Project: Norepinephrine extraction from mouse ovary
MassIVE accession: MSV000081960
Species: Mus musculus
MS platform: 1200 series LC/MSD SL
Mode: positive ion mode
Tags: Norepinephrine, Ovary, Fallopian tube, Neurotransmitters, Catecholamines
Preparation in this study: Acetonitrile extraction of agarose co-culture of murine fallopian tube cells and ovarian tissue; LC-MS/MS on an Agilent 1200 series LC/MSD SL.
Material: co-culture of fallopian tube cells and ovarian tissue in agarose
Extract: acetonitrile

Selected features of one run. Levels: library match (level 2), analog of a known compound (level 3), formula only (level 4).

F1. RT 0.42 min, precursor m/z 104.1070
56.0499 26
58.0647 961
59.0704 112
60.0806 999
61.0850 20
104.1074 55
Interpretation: Best structure, with high confidence: Choline, C[N+](C)(C)CCO (C5H14NO, [M]+). Likely class: Organonitrogen compounds. Confidence 0.92.
Chance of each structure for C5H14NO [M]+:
- Choline, C[N+](C)(C)CCO 0.92
- other 0.08

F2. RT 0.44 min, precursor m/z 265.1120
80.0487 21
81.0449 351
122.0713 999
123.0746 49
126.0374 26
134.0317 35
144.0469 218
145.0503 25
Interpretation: C12H17N4OS, seen as [M]+. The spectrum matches Thiamine, Cc1ncc(C[n+]2csc(CCO)c2C)c(=N)[nH]1 (MSI level 2). (Diazines)

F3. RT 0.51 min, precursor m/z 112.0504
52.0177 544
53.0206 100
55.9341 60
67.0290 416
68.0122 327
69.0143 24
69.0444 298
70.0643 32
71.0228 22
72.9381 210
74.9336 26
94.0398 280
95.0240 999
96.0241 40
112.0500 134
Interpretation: Cytosine, C4H5N3O, [M+H]+, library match (level 2). SMILES Nc1cc[nH]c(=O)n1. Compound class: Diazines.

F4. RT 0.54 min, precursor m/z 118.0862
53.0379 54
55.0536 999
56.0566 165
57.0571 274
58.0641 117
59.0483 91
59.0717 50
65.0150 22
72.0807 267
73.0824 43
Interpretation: Composition C5H12NO2+; not identified further. Likely class: Carboxylic acids and derivatives. Confidence 1.00.

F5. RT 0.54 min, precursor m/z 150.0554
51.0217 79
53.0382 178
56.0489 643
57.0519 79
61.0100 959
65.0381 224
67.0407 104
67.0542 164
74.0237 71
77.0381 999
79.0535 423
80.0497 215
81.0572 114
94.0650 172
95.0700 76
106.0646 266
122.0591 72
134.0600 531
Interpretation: Composition C8H8NO2+; not identified further. Confidence 1.00.

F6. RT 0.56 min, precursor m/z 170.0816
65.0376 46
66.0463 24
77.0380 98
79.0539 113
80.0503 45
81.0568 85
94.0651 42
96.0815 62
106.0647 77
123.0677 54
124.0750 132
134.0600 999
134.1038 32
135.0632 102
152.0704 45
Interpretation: [M+H]+, C8H11NO3, Cc1ncc(CO)c(CO)c1O, pyridoxine [level 2]. Class: Organoheterocyclic compounds / Pyridines and derivatives.

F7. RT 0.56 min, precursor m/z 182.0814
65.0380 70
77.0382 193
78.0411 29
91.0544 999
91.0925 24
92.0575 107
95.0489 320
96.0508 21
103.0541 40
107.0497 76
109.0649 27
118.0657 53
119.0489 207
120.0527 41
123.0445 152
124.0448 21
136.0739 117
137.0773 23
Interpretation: Neutral formula C9H11NO3 ([M+H]+); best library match Tyrosine, SMILES NC(Cc1ccc(O)cc1)C(=O)O. Class: Organic acids and derivatives > Carboxylic acids and derivatives.

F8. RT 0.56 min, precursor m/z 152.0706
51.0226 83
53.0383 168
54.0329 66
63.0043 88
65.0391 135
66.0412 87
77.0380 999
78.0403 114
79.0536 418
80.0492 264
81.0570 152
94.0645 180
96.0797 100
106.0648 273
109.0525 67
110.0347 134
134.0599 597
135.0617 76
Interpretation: Composition C8H10NO2+; not identified further. Confidence 1.00.

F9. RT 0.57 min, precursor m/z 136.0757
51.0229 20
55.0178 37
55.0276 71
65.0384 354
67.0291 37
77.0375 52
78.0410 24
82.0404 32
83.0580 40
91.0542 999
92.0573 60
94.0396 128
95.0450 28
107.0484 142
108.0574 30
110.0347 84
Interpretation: Composition C8H10NO+; not identified further. May be an in-source fragment. Confidence 1.00.

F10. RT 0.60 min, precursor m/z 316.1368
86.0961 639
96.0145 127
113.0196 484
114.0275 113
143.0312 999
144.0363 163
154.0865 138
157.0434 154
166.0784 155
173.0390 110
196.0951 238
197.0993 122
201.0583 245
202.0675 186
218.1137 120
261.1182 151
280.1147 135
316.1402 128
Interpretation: C12H23NNaO7+; most likely C12H23NO7 as [M+Na]+. No structure assigned. This ion alone may not settle the call. Confidence 0.90.

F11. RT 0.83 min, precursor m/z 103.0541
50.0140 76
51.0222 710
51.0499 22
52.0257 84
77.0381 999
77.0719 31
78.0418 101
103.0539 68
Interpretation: Composition C8H7+; not identified further. Confidence 0.99.

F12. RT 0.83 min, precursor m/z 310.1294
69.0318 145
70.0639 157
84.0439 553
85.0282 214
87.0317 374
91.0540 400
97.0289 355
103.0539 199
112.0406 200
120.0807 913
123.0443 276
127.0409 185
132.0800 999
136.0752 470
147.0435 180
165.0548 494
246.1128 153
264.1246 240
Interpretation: Composition C15H20NO6+; not identified further. Likely class: Carboxylic acids and derivatives. Confidence 0.99.
Chance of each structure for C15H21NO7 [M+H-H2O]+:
- O=CC(NC(Cc1ccccc1)C(=O)O)C(O)C(O)C(O)CO 0.27
- other 0.73

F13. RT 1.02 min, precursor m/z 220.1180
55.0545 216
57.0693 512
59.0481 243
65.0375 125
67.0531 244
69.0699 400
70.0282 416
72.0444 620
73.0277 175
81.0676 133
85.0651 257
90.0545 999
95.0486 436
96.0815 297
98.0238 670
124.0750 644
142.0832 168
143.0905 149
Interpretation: pantothenic acid, C9H17NO5, [M+H]+, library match (level 2). SMILES OC(=O)CCNC(=O)C(O)C(C)(C)CO. Compound class: Organooxygen compounds.

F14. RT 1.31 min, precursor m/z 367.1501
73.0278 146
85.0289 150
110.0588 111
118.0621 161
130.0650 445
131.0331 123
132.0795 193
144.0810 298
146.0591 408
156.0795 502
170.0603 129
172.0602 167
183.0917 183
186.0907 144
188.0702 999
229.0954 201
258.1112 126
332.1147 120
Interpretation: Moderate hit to 1-beta-D-Glucopyranosyl-L-tryptophan, NC(Cc1cn(C2OC(CO)C(O)C(O)C2O)c2ccccc12)C(=O)O; C17H22N2O7 as [M+H]+. The formula is firmer than the structure. (Nucleoside and nucleotide analogues)

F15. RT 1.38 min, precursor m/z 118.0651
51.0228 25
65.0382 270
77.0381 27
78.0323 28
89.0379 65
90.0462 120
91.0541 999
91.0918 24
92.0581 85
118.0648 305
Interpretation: Composition C8H8N+; not identified further. Confidence 1.00.

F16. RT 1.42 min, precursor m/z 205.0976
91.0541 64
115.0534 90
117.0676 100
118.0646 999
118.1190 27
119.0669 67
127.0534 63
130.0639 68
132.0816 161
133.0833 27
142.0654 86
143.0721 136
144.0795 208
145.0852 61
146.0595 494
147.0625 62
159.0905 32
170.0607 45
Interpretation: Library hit: Tryptophan; C11H12N2O2; [M+H]+; NC(Cc1c[nH]c2ccccc12)C(=O)O. (Organoheterocyclic compounds > Indoles and derivatives)

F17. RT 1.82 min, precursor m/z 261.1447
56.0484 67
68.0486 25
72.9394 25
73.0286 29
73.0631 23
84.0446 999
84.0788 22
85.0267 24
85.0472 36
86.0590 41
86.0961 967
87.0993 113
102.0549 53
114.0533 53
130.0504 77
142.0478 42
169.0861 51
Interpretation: C11H20N2O5, [M+H]+: gamma-Glutamylleucine or an isomer (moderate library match). CC(C)CC(NC(=O)CCC(N)C(=O)O)C(=O)O. Class: Organic acids and derivatives > Carboxylic acids and derivatives.

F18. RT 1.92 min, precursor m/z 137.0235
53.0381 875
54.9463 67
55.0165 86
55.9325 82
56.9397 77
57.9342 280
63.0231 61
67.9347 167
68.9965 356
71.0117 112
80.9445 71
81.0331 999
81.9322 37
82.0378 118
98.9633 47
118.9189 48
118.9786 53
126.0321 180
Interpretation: Composition C7H5O3+; not identified further. Confidence 0.99.
Chance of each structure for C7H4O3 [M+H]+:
- furo[3,4-b]pyran-4-one, O=c1ccoc2cocc12 0.10
- furo[3,2-c]pyran-4-one, O=c1occc2occc12 0.04
- other 0.86

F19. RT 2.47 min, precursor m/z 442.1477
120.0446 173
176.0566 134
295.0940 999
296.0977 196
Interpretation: Putatively folic acid (C19H19N7O6, [M+H]+): Nc1nc(=O)c2nc(CNc3ccc(C(=O)NC(CCC(=O)O)C(=O)O)cc3)cnc2[nH]1 A positional isomer or stereoisomer could give the same spectrum. Class: Organic acids and derivatives / Carboxylic acids and derivatives.

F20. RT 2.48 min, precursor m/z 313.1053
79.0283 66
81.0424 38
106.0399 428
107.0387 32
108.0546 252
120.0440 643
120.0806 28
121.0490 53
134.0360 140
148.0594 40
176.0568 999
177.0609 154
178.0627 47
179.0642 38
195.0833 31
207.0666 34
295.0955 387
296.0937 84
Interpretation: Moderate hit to Pteroic acid, Nc1nc(=O)c2nc(CNc3ccc(C(=O)O)cc3)cnc2[nH]1; C14H12N6O3 as [M+H]+. The formula is firmer than the structure. Class: Pteridines and derivatives.

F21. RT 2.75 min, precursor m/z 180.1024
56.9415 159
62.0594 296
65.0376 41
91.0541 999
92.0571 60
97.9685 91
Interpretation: C10H14NO2+; most likely C10H13NO2 as [M+H]+. No structure assigned. Confidence 0.99.
Chance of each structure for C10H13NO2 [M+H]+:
- N-(2-hydroxyethyl)-2-phenylacetamide, O=C(Cc1ccccc1)NCCO 0.07
- phenprobamate, NC(=O)OCCCc1ccccc1 0.05
- other 0.88

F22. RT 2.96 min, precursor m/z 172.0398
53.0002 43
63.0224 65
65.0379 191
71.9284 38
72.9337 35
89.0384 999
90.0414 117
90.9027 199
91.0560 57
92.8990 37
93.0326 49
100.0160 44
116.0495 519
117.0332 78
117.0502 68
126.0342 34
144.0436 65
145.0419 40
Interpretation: Composition C10H6NO2+; not identified further. Confidence 0.95.

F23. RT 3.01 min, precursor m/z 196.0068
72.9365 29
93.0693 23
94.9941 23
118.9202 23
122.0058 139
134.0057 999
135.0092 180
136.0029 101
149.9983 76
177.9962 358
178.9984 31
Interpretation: C8H6NO3S+; most likely C8H5NO3S as [M+H]+. No structure assigned. Confidence 0.98.
Chance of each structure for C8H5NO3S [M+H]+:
- 7-oxo-4H-thieno[3,2-b]pyridine-6-carboxylic acid, O=C(O)c1c[nH]c2ccsc2c1=O 0.09
- 4-oxo-7H-thieno[2,3-b]pyridine-5-carboxylic acid, O=C(O)c1c[nH]c2sccc2c1=O 0.03
- other 0.88

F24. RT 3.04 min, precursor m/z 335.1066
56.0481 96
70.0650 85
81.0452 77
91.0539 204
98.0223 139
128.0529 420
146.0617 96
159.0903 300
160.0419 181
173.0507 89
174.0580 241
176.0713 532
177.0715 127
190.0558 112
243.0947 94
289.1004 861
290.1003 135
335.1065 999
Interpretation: [M+H]+ of C16H18N2O4S. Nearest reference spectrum Penicillin G, CC1(C)SC2C(NC(=O)Cc3ccccc3)C(=O)N2C1C(=O)O; the fit is partial, so an isomer is as likely. Class: Carboxylic acids and derivatives.

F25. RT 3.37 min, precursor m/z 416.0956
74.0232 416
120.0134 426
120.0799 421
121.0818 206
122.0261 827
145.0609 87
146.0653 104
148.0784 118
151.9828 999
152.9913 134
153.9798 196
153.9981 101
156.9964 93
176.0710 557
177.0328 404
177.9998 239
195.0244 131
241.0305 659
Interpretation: C16H22N3O6S2+; most likely C16H21N3O6S2 as [M+H]+. No structure assigned. Likely class: Carboxylic acids and derivatives. Confidence 0.93.
Chance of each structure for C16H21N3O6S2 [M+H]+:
- NC(CSSCC(NC(=O)CNC(=O)Cc1ccccc1)C(=O)O)C(=O)O (in silico) 0.22
- other 0.78

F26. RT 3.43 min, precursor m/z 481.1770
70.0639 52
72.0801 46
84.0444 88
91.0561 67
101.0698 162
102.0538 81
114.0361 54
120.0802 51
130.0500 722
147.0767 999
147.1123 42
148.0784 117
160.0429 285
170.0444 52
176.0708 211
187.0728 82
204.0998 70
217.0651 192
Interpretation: C21H29N4O7S+; most likely C21H28N4O7S as [M+H]+. No structure assigned. Likely class: Carboxylic acids and derivatives. Confidence 0.92.
Chance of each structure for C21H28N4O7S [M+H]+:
- CC1(C)SC(C(NC(=O)Cc2ccccc2)C(=O)NC(CCC(N)=O)C(=O)O)NC1C(=O)O (in silico) 0.19
- other 0.81

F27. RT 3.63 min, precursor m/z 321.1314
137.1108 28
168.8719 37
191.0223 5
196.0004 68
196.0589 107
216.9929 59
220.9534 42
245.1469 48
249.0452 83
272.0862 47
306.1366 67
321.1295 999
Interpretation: No confident match or formula.

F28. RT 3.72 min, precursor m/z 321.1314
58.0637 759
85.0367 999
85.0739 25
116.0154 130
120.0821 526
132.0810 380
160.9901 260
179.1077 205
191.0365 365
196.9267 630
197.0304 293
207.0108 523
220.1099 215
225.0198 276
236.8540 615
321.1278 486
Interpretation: No annotation.

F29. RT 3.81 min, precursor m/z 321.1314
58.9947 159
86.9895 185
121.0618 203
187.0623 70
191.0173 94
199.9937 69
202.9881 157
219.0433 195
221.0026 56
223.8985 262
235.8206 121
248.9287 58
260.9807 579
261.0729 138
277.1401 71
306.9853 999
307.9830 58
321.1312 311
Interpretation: No confident match or formula.
